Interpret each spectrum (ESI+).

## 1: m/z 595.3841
(289.216,100%) [C19H29O2+] (433.331,52%) [C27H45O4+ loss of C6H10O5] (271.206,44%) [C19H27O+] (253.195,18%) [C19H25+] (595.387,14%) [C33H55O9+ precursor] (115.076,11%) [C6H11O2+] (167.107,9%) [C10H15O2+] (85.029,8%) [C4H5O2+] (243.211,8%) [C18H27+] (69.071,5%) [C5H9+] (283.243,5%) [C21H31+] (109.065,5%) [C7H9O+] (145.049,4%) [C6H9O4+] (147.117,4%) (415.321,4%) (127.039,4%) (143.085,4%) (97.029,3%) (145.101,3%) (273.221,3%) (397.310,3%) (201.163,2%) (97.065,2%) (301.252,2%)
Assignment: C33H55O9+; most likely C33H54O9 as [M+H]+. No structure assigned. Likely class: Steroids and steroid derivatives. Confidence 0.90. tR 4.9 min.

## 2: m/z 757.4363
(271.206,100%) [C19H27O+] (289.216,62%) [C19H29O2+] (253.195,53%) [C19H25+] (595.384,35%) [C33H55O9+ loss of C6H10O5] (85.029,23%) [C4H5O2+] (451.268,22%) [C25H39O7+] (115.076,16%) [C6H11O2+] (167.107,13%) [C10H15O2+] (243.211,12%) [C18H27+] (147.117,11%) [C11H15+] (127.039,11%) [C6H7O3+] (283.242,11%) [C21H31+] (145.049,10%) [C6H9O4+] (109.065,9%) [C7H9O+] (397.310,9%) [C27H41O2+] (69.071,8%) [C5H9+] (415.320,7%) [C27H43O3+] (255.211,7%) [C19H27+] (201.164,7%) [C15H21+] (757.435,7%) [C39H65O14+ precursor] (433.330,6%) (273.221,5%) [C19H29O+] (245.190,5%) [C17H25O+] (301.251,5%) (97.065,5%) [C6H9O+] (97.029,5%) [C5H5O2+] (143.086,5%) [C11H11+] (145.101,4%) [C11H13+]
Assignment: C39H65O14+; most likely C39H64O14 as [M+H]+. No structure assigned. Likely class: Steroids and steroid derivatives. Confidence 0.95. tR 4.9 min.

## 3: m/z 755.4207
(449.253,100%) [C25H37O7+] (269.190,31%) [C19H25O+] (251.179,21%) [C19H23+] (287.201,15%) [C19H27O2+] (593.368,14%) [C33H53O9+ loss of C6H10O5] (271.206,11%) [C19H27O+] (85.029,9%) [C4H5O2+] (289.216,8%) [C19H29O2+] (253.194,6%) [C19H25+] (167.107,4%) (127.039,3%) (145.101,3%) (451.268,3%) (147.117,3%) (413.305,3%) (145.049,3%) (109.065,3%) (115.076,3%) (241.195,3%) (431.242,3%) (97.029,3%) (395.295,3%) (755.420,2%) [C39H63O14+ precursor]
Assignment: Composition C39H63O14+; not identified further. Likely class: Steroids and steroid derivatives. Confidence 0.99. tR 4.9 min.

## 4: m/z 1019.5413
(271.205,100%) [C19H27O+] (85.029,56%) [C4H5O2+] (253.195,49%) [C19H25+] (129.055,30%) [C6H9O3+] (289.216,25%) (857.488,18%) [C44H73O16+ loss of C6H10O5] (71.050,17%) [C4H7O+] (415.320,15%) [C27H43O3+] (417.263,12%) (167.106,12%) [C10H15O2+] (397.309,11%) [C27H41O2+] (147.065,10%) [C6H11O4+] (97.029,10%) [C5H5O2+] (147.117,10%) [C11H15+] (435.274,10%) (163.060,9%) [C6H11O5+] (109.065,9%) [C7H9O+] (115.076,8%) [C6H11O2+] (283.240,7%) (111.044,6%) [C6H7O2+] (115.039,6%) [C5H7O3+] (145.050,6%) [C6H9O4+] (433.331,6%) (127.039,6%) [C6H7O3+] (225.075,5%) (269.189,5%) (1019.536,5%) [C50H83O21+ precursor] (255.210,4%)
Assignment: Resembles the [M+H-H2O]+ spectrum of Protodioscin (CC(CCC1(O)OC2CC3C4CC=C5CC(OC6OC(CO)C(OC7OC(C)C(O)C(O)C7O)C(O)C6OC6OC(C)C(O)C(O)C6O)CCC5(C)C4CCC3(C)C2C1C)COC1OC(CO)C(O)C(O)C1O, m/z 1031.5421); the precursor differs by -C. That gives C50H83O21+. Treat the relationship as a lead only. tR 4.9 min.

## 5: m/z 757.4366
(271.206,100%) [C19H27O+] (289.216,66%) [C19H29O2+] (253.195,54%) [C19H25+] (595.384,33%) [C33H55O9+ loss of C6H10O5] (85.029,22%) [C4H5O2+] (451.268,19%) [C25H39O7+] (115.076,14%) [C6H11O2+] (243.211,13%) [C18H27+] (415.320,13%) [C27H43O3+] (167.107,12%) [C10H15O2+] (127.039,10%) [C6H7O3+] (145.050,10%) [C6H9O4+] (283.242,10%) [C21H31+] (397.309,10%) [C27H41O2+] (147.117,9%) [C11H15+] (201.164,9%) [C15H21+] (109.065,8%) [C7H9O+] (69.071,7%) [C5H9+] (97.029,7%) [C5H5O2+] (757.442,6%) [C39H65O14+ precursor] (273.221,6%) [C19H29O+] (433.330,6%) [C27H45O4+] (255.210,6%) [C19H27+] (301.252,5%) [C21H33O+] (379.299,5%) [C27H39O+] (433.261,5%) (269.191,4%) [C19H25O+] (143.085,4%) [C11H11+]
Assignment: C39H65O14+; most likely C39H64O14 as [M+H]+. No structure assigned. Likely class: Steroids and steroid derivatives. Confidence 0.95. tR 4.9 min.

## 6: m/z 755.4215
(271.205,100%) [C19H27O+] (449.253,92%) [C25H37O7+] (593.369,66%) [C33H53O9+ loss of C6H10O5] (289.216,63%) [C19H29O2+] (253.195,50%) [C19H25+] (287.200,40%) [C19H27O2+] (755.421,36%) [C39H63O14+ precursor] (269.190,34%) [C19H25O+] (451.269,29%) [C25H39O7+] (431.317,20%) (413.304,19%) [C27H41O3+] (251.179,18%) [C19H23+] (395.294,16%) [C27H39O2+] (575.357,14%) [C33H51O8+ loss of C6H12O6] (147.117,13%) [C11H15+] (243.211,12%) [C18H27+] (201.164,12%) [C15H21+] (145.050,9%) [C6H9O4+] (255.211,9%) [C19H27+] (535.327,8%) [C30H47O8+] (273.221,8%) [C19H29O+] (165.091,8%) [C10H13O2+] (127.039,8%) [C6H7O3+] (433.258,8%) [C25H37O6+] (577.371,7%) (113.060,7%) [C6H9O2+] (283.241,7%) [C21H31+] (377.284,6%) [C27H37O+]
Assignment: Composition C39H63O14+; not identified further. Confidence 0.94. tR 4.9 min.

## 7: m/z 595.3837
(289.216,100%) [C19H29O2+] (433.331,47%) [C27H45O4+ loss of C6H10O5] (271.206,43%) [C19H27O+] (253.195,19%) [C19H25+] (115.076,12%) [C6H11O2+] (595.385,11%) [C33H55O9+ precursor] (167.107,10%) [C10H15O2+] (85.029,8%) [C4H5O2+] (243.211,8%) [C18H27+] (109.065,6%) [C7H9O+] (69.071,5%) [C5H9+] (283.241,5%) [C21H31+] (143.086,5%) [C11H11+] (145.049,5%) [C6H9O4+] (147.117,4%) [C11H15+] (145.101,4%) (127.039,4%) (97.029,2%) (273.221,2%) (397.311,2%) (201.164,2%) (301.253,2%) (97.065,2%)
Assignment: C33H55O9+; most likely C33H54O9 as [M+H]+. No structure assigned. Likely class: Steroids and steroid derivatives. Confidence 0.90. tR 4.9 min.

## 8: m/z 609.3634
(287.200,100%) [C19H27O2+] (269.190,45%) [C19H25O+] (447.310,39%) [C27H43O5+ loss of C6H10O5] (251.179,23%) [C19H23+] (85.029,14%) [C4H5O2+] (305.211,11%) [C19H29O3+] (113.060,10%) [C6H9O2+] (609.365,9%) [C33H53O10+ precursor] (127.039,8%) [C6H7O3+] (165.091,8%) [C10H13O2+] (429.299,7%) (145.050,7%) [C6H9O4+] (123.081,6%) [C8H11O+] (289.216,6%) (145.101,5%) [C11H13+] (97.029,4%) [C5H5O2+] (411.290,4%) [C27H39O3+ loss of C6H14O7] (393.279,3%) (71.050,3%) [C4H7O+] (69.034,3%) [C4H5O+] (95.086,3%) [C7H11+] (303.195,3%) [C19H27O3+] (299.236,3%) [C21H31O+] (147.080,3%) [C10H11O+] (147.117,2%) [C11H15+] (271.205,2%) [C19H27O+] (317.248,2%) (281.227,2%) [C21H29+]
Assignment: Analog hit: (1beta,3beta,9xi,11alpha,14xi)-1,3,11-Trihydroxyfurosta-5,20(22),25-trien-27-yl beta-D-glucopyranoside | C=C(CCC1=C(C)C2C(CC3C4CC=C5CC(O)CC(O)C5(C)C4C(O)CC32C)O1)COC1OC(CO)C(O)C(O)C1O | [M+H]+ | delta +2.0157 | +H2. That gives C33H52O10 ([M+H]+). The link is tentative. tR 4.9 min.

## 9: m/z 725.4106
(271.206,100%) [C19H27O+] (253.195,38%) [C19H25+] (289.216,33%) [C19H29O2+] (563.358,16%) [C32H51O8+ loss of C6H10O5] (85.029,14%) [C4H5O2+] (421.258,9%) [C24H37O6+] (147.117,8%) [C11H15+] (113.060,8%) [C6H9O2+] (273.221,8%) [C19H29O+] (395.294,7%) [C27H39O2+] (165.091,7%) [C10H13O2+] (97.029,6%) [C5H5O2+] (145.049,6%) [C6H9O4+] (127.039,6%) [C6H7O3+] (123.081,5%) [C8H11O+] (73.029,5%) [C3H5O2+] (413.305,5%) [C27H41O3+] (377.283,4%) (255.211,4%) [C19H27+] (143.085,4%) [C11H11+] (403.248,4%) [C24H35O5+] (283.241,4%) (95.086,3%) (145.101,3%) (431.316,3%) (115.039,3%) (725.410,3%) [C38H61O13+ precursor] (385.237,3%)
Assignment: Composition C38H61O13+; not identified further. Likely class: Steroids and steroid derivatives. Confidence 0.99. tR 4.9 min.

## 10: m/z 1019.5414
(271.205,100%) [C19H27O+] (85.029,54%) [C4H5O2+] (253.195,46%) [C19H25+] (129.055,31%) [C6H9O3+] (289.216,26%) (857.488,19%) [C44H73O16+ loss of C6H10O5] (71.050,18%) [C4H7O+] (415.320,14%) [C27H43O3+] (417.263,12%) (167.107,11%) [C10H15O2+] (435.274,11%) (147.065,10%) [C6H11O4+] (97.029,10%) [C5H5O2+] (397.310,10%) [C27H41O2+] (115.076,10%) [C6H11O2+] (147.117,9%) [C11H15+] (163.060,9%) [C6H11O5+] (109.065,8%) [C7H9O+] (283.241,7%) [C21H31+] (111.044,7%) [C6H7O2+] (269.190,5%) (433.332,5%) (1019.544,5%) [C50H83O21+ precursor] (83.050,5%) [C5H7O+] (115.039,5%) [C5H7O3+] (225.075,4%) (301.253,4%) (127.039,4%) [C6H7O3+]
Assignment: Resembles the [M+H-H2O]+ spectrum of Protodioscin (CC(CCC1(O)OC2CC3C4CC=C5CC(OC6OC(CO)C(OC7OC(C)C(O)C(O)C7O)C(O)C6OC6OC(C)C(O)C(O)C6O)CCC5(C)C4CCC3(C)C2C1C)COC1OC(CO)C(O)C(O)C1O, m/z 1031.5421); the precursor differs by -C. That gives C50H83O21+. The link is tentative. tR 4.9 min.

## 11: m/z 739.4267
(85.029,100%) [C4H5O2+] (271.206,78%) [C19H27O+] (433.258,57%) [C25H37O6+] (129.055,52%) [C6H9O3+] (269.190,44%) [C19H25O+] (287.201,42%) [C19H27O2+] (251.179,41%) [C19H23+] (577.374,38%) [C33H53O8+ loss of C6H10O5] (253.195,34%) [C19H25+] (71.050,34%) [C4H7O+] (289.216,28%) [C19H29O2+] (435.273,21%) (115.076,20%) [C6H11O2+] (415.321,17%) [C27H43O3+] (167.107,17%) [C10H15O2+] (431.316,16%) [C27H43O4+] (145.050,14%) [C6H9O4+] (127.039,13%) [C6H7O3+] (109.065,12%) [C7H9O+] (147.065,11%) [C6H11O4+] (97.029,11%) [C5H5O2+] (147.117,11%) [C11H15+] (69.071,11%) [C5H9+] (413.307,9%) (395.294,9%) [C27H39O2+] (113.060,8%) [C6H9O2+] (241.195,8%) [C18H25+] (165.091,7%) [C10H13O2+]
Assignment: Composition C39H63O13+; not identified further. Likely class: Steroids and steroid derivatives. Confidence 0.99. tR 4.9 min.

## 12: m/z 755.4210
(449.253,100%) [C25H37O7+] (271.205,91%) [C19H27O+] (593.369,57%) [C33H53O9+ loss of C6H10O5] (289.216,54%) [C19H29O2+] (253.195,45%) [C19H25+] (755.420,33%) [C39H63O14+ precursor] (451.268,30%) [C25H39O7+] (269.190,27%) [C19H25O+] (287.200,19%) [C19H27O2+] (251.179,16%) [C19H23+] (395.294,14%) [C27H39O2+] (413.304,13%) [C27H41O3+] (243.210,9%) [C18H27+] (145.049,9%) [C6H9O4+] (255.211,8%) [C19H27+] (147.117,8%) [C11H15+] (165.091,8%) [C10H13O2+] (575.357,8%) [C33H51O8+ loss of C6H12O6] (273.221,8%) [C19H29O+] (127.039,7%) [C6H7O3+] (201.164,7%) [C15H21+] (431.315,7%) [C27H43O4+] (535.327,6%) [C30H47O8+] (377.284,6%) [C27H37O+] (283.241,6%) (113.060,5%) [C6H9O2+] (433.258,5%) [C25H37O6+] (577.378,5%)
Assignment: Composition C39H63O14+; not identified further. Likely class: Steroids and steroid derivatives. Confidence 0.99. tR 4.9 min.

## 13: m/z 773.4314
(287.201,100%) [C19H27O2+] (269.190,34%) [C19H25O+] (431.316,26%) [C27H43O4+] (449.326,25%) [C27H45O5+] (85.029,18%) [C4H5O2+] (251.179,16%) [C19H23+] (145.049,12%) [C6H9O4+] (115.076,11%) [C6H11O2+] (611.379,11%) [C33H55O10+ loss of C6H10O5] (167.106,8%) [C10H15O2+] (413.306,8%) [C27H41O3+] (127.039,8%) [C6H7O3+] (69.071,7%) [C5H9+] (109.065,5%) [C7H9O+] (97.029,5%) [C5H5O2+] (299.236,5%) (317.248,5%) [C21H33O2+] (305.211,4%) [C19H29O3+] (395.295,4%) (281.226,4%) (271.205,3%) (145.102,3%) (97.065,3%) (289.215,3%) (593.370,2%) (147.117,2%)
Assignment: C39H65O15+; most likely C39H64O15 as [M+H]+. No structure assigned. Likely class: Steroids and steroid derivatives. Confidence 0.96. tR 4.9 min.
Possible structures for C39H64O15 [M+H]+ (probability): CC(CCC1(O)OC2CC3C4CC(=O)C5CC(OC6OC(CO)C(O)C(O)C6O)CCC5(C)C4CCC3(C)C2C1C)COC1OC(CO)C(O)C(O)C1O 0.18 | other 0.82

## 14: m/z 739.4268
(433.258,100%) [C25H37O6+] (577.374,87%) [C33H53O8+ loss of C6H10O5] (269.190,54%) [C19H25O+] (251.179,49%) [C19H23+] (287.200,46%) [C19H27O2+] (271.205,42%) [C19H27O+] (739.423,42%) [C39H63O13+ precursor] (129.055,32%) [C6H9O3+] (253.195,20%) [C19H25+] (431.315,19%) [C27H43O4+] (415.320,18%) [C27H43O3+] (167.107,18%) [C10H15O2+] (115.076,17%) [C6H11O2+] (435.274,17%) [C25H39O6+] (289.216,13%) [C19H29O2+] (109.065,12%) [C7H9O+] (395.294,11%) [C27H39O2+] (415.248,11%) [C25H35O5+] (241.195,9%) [C18H25+] (413.306,9%) [C27H41O3+] (281.227,7%) [C21H29+] (127.039,7%) [C6H7O3+] (147.065,7%) [C6H11O4+] (145.050,7%) [C6H9O4+] (147.117,6%) [C11H15+] (139.075,5%) [C8H11O2+] (155.085,5%) [C12H11+] (267.174,5%) [C19H23O+]
Assignment: Composition C39H63O13+; not identified further. Likely class: Steroids and steroid derivatives. Confidence 0.99. tR 4.9 min.

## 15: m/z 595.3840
(289.216,100%) [C19H29O2+] (433.331,51%) [C27H45O4+ loss of C6H10O5] (271.206,43%) [C19H27O+] (253.195,19%) [C19H25+] (595.388,12%) [C33H55O9+ precursor] (115.076,12%) [C6H11O2+] (85.029,10%) [C4H5O2+] (167.107,9%) [C10H15O2+] (243.211,7%) [C18H27+] (145.049,5%) [C6H9O4+] (69.071,5%) [C5H9+] (147.117,5%) [C11H15+] (109.065,5%) [C7H9O+] (283.242,5%) [C21H31+] (143.086,5%) [C11H11+] (127.039,4%) (145.101,4%) (301.253,3%) (201.164,3%) (97.029,3%) (273.221,3%) (397.311,3%) (415.321,2%) (97.065,2%) (161.132,2%)
Assignment: C33H55O9+; most likely C33H54O9 as [M+H]+. No structure assigned. Likely class: Steroids and steroid derivatives. Confidence 0.90. tR 4.9 min.

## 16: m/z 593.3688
(289.216,100%) [C19H29O2+] (271.206,74%) [C19H27O+] (593.373,29%) [C33H53O9+ precursor] (413.305,29%) [C27H41O3+ loss of C6H12O6] (253.195,29%) [C19H25+] (431.316,28%) [C27H43O4+ loss of C6H10O5] (85.029,15%) [C4H5O2+] (113.060,10%) [C6H9O2+] (243.211,9%) [C18H27+] (147.117,9%) [C11H15+] (395.294,8%) [C27H39O2+ loss of C6H14O7] (287.201,7%) [C19H27O2+] (127.039,7%) [C6H7O3+] (145.050,6%) [C6H9O4+] (143.086,6%) [C11H11+] (145.101,6%) [C11H13+] (273.221,5%) [C19H29O+] (165.092,5%) [C10H13O2+] (123.081,5%) [C8H11O+] (201.164,5%) [C15H21+] (181.122,4%) [C11H17O2+] (95.086,4%) (269.190,3%) (283.242,3%) (163.112,3%) (255.210,3%) (159.117,3%) (121.101,3%)
Assignment: Composition C33H53O9+; not identified further. Likely class: Steroids and steroid derivatives. Confidence 1.00. tR 4.9 min.

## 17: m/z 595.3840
(289.216,100%) [C19H29O2+] (271.206,46%) [C19H27O+] (433.331,46%) [C27H45O4+ loss of C6H10O5] (253.195,19%) [C19H25+] (595.389,13%) [C33H55O9+ precursor] (115.076,13%) [C6H11O2+] (167.106,11%) [C10H15O2+] (85.029,9%) [C4H5O2+] (243.211,6%) [C18H27+] (283.242,6%) [C21H31+] (147.117,5%) [C11H15+] (69.071,5%) [C5H9+] (143.085,5%) [C11H11+] (145.050,5%) [C6H9O4+] (109.065,4%) [C7H9O+] (127.039,4%) [C6H7O3+] (145.101,4%) (397.309,3%) (97.029,3%) (301.251,3%) (415.321,3%) (201.164,3%) (97.065,3%)
Assignment: C33H55O9+; most likely C33H54O9 as [M+H]+. No structure assigned. Likely class: Steroids and steroid derivatives. Confidence 0.90. tR 4.9 min.

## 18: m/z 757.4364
(271.206,100%) [C19H27O+] (289.216,70%) [C19H29O2+] (253.195,53%) [C19H25+] (595.384,37%) [C33H55O9+ loss of C6H10O5] (451.268,25%) [C25H39O7+] (85.029,24%) [C4H5O2+] (115.076,20%) [C6H11O2+] (243.211,15%) [C18H27+] (167.107,14%) [C10H15O2+] (147.117,12%) [C11H15+] (145.050,12%) [C6H9O4+] (283.242,11%) [C21H31+] (201.164,10%) [C15H21+] (69.071,9%) [C5H9+] (397.310,9%) [C27H41O2+] (109.065,9%) [C7H9O+] (127.039,8%) [C6H7O3+] (97.029,8%) [C5H5O2+] (433.326,8%) (255.210,7%) [C19H27+] (415.320,7%) [C27H43O3+] (757.435,7%) [C39H65O14+ precursor] (433.270,6%) (273.222,5%) [C19H29O+] (143.086,5%) [C11H11+] (301.253,5%) [C21H33O+] (379.299,5%) [C27H39O+] (245.191,4%) [C17H25O+]
Assignment: C39H65O14+; most likely C39H64O14 as [M+H]+. No structure assigned. Likely class: Steroids and steroid derivatives. Confidence 0.95. tR 4.9 min.

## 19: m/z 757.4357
(271.206,100%) [C19H27O+] (289.216,70%) [C19H29O2+] (253.195,52%) [C19H25+] (451.266,39%) (595.384,31%) [C33H55O9+ loss of C6H10O5] (85.029,25%) [C4H5O2+] (115.076,17%) [C6H11O2+] (243.211,13%) [C18H27+] (147.117,12%) [C11H15+] (167.107,11%) [C10H15O2+] (127.039,11%) [C6H7O3+] (145.050,11%) [C6H9O4+] (283.242,10%) [C21H31+] (450.257,10%) (69.071,10%) [C5H9+] (109.065,9%) [C7H9O+] (201.164,8%) [C15H21+] (397.311,8%) [C27H41O2+] (97.029,8%) [C5H5O2+] (255.211,6%) [C19H27+] (449.254,6%) [C25H37O7+] (757.439,6%) [C39H65O14+ precursor] (415.321,5%) [C27H43O3+] (301.252,5%) (433.330,5%) [C27H45O4+] (269.190,5%) [C19H25O+] (273.222,5%) [C19H29O+] (245.190,5%) [C17H25O+]
Assignment: C39H65O14+; most likely C39H64O14 as [M+H]+. No structure assigned. Likely class: Steroids and steroid derivatives. Confidence 0.95. tR 4.9 min.

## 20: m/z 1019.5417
(271.206,100%) [C19H27O+] (85.029,55%) [C4H5O2+] (253.195,49%) [C19H25+] (129.055,34%) [C6H9O3+] (289.216,27%) (857.491,19%) [C44H73O16+ loss of C6H10O5] (71.050,18%) [C4H7O+] (415.321,17%) [C27H43O3+] (435.274,14%) (417.264,14%) (115.076,12%) [C6H11O2+] (147.117,12%) [C11H15+] (397.310,11%) [C27H41O2+] (147.065,10%) [C6H11O4+] (167.107,10%) [C10H15O2+] (109.065,9%) [C7H9O+] (97.029,9%) [C5H5O2+] (163.060,8%) [C6H11O5+] (225.076,7%) (111.044,6%) [C6H7O2+] (127.039,6%) [C6H7O3+] (269.190,6%) (283.243,6%) [C21H31+] (255.210,5%) [C19H27+] (1019.532,5%) [C50H83O21+ precursor] (433.331,5%) (115.039,4%) [C5H7O3+] (145.049,4%) [C6H9O4+]
Assignment: Level 3: related to the [M+H-H2O]+ ion of Protodioscin, CC(CCC1(O)OC2CC3C4CC=C5CC(OC6OC(CO)C(OC7OC(C)C(O)C(O)C7O)C(O)C6OC6OC(C)C(O)C(O)C6O)CCC5(C)C4CCC3(C)C2C1C)COC1OC(CO)C(O)C(O)C1O, with -C (-12.0000 Da). Ion formula C50H83O21+. Treat the relationship as a lead only. tR 4.9 min.

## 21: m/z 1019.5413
(271.206,100%) [C19H27O+] (85.029,52%) [C4H5O2+] (253.195,45%) [C19H25+] (129.055,26%) [C6H9O3+] (289.216,23%) (857.489,20%) [C44H73O16+ loss of C6H10O5] (71.050,18%) [C4H7O+] (415.321,14%) [C27H43O3+] (417.264,14%) (397.310,11%) [C27H41O2+] (167.107,10%) [C10H15O2+] (435.275,10%) (163.060,9%) [C6H11O5+] (97.029,9%) [C5H5O2+] (147.065,9%) [C6H11O4+] (147.117,8%) [C11H15+] (109.065,8%) [C7H9O+] (115.076,8%) [C6H11O2+] (283.242,7%) [C21H31+] (225.075,6%) (111.044,5%) [C6H7O2+] (269.190,5%) (83.050,5%) [C5H7O+] (1019.543,4%) [C50H83O21+ precursor] (115.039,4%) [C5H7O3+] (279.107,4%) (255.209,4%) (145.050,4%) [C6H9O4+]
Assignment: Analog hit: Protodioscin | CC(CCC1(O)OC2CC3C4CC=C5CC(OC6OC(CO)C(OC7OC(C)C(O)C(O)C7O)C(O)C6OC6OC(C)C(O)C(O)C6O)CCC5(C)C4CCC3(C)C2C1C)COC1OC(CO)C(O)C(O)C1O | [M+H-H2O]+ | delta -12.0000 | -C. That gives C50H83O21+. The scaffold is a hypothesis. tR 4.9 min.

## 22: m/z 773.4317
(287.201,100%) [C19H27O2+] (413.304,51%) [C27H41O3+] (269.190,40%) [C19H25O+] (431.317,39%) [C27H43O4+] (271.205,37%) [C19H27O+] (449.326,34%) [C27H45O5+] (85.029,32%) [C4H5O2+] (593.371,21%) (255.211,20%) [C19H27+] (167.070,20%) [C9H11O3+] (251.178,16%) (395.295,16%) [C27H39O2+] (115.075,16%) [C6H11O2+] (167.107,16%) [C10H15O2+] (611.377,16%) (181.121,14%) (145.049,14%) [C6H9O4+] (127.039,13%) [C6H7O3+] (273.221,11%) [C19H29O+] (253.194,11%) (163.112,11%) [C11H15O+] (289.215,10%) (147.117,9%) [C11H15+] (69.071,8%) [C5H9+] (109.065,8%) [C7H9O+] (97.029,7%) [C5H5O2+] (145.101,7%) [C11H13+] (317.249,6%)
Assignment: C39H65O15+; most likely C39H64O15 as [M+H]+. No structure assigned. Likely class: Steroids and steroid derivatives. Confidence 0.95. tR 4.9 min.
Possible structures for C39H64O15 [M+H]+ (probability): CC(CCC1(O)OC2CC3C4CC(=O)C5CC(OC6OC(CO)C(O)C(O)C6O)CCC5(C)C4CCC3(C)C2C1C)COC1OC(CO)C(O)C(O)C1O 0.18 | other 0.82

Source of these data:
Species: Rohdea japonica
Acquired on: Orbitrap Fusion
This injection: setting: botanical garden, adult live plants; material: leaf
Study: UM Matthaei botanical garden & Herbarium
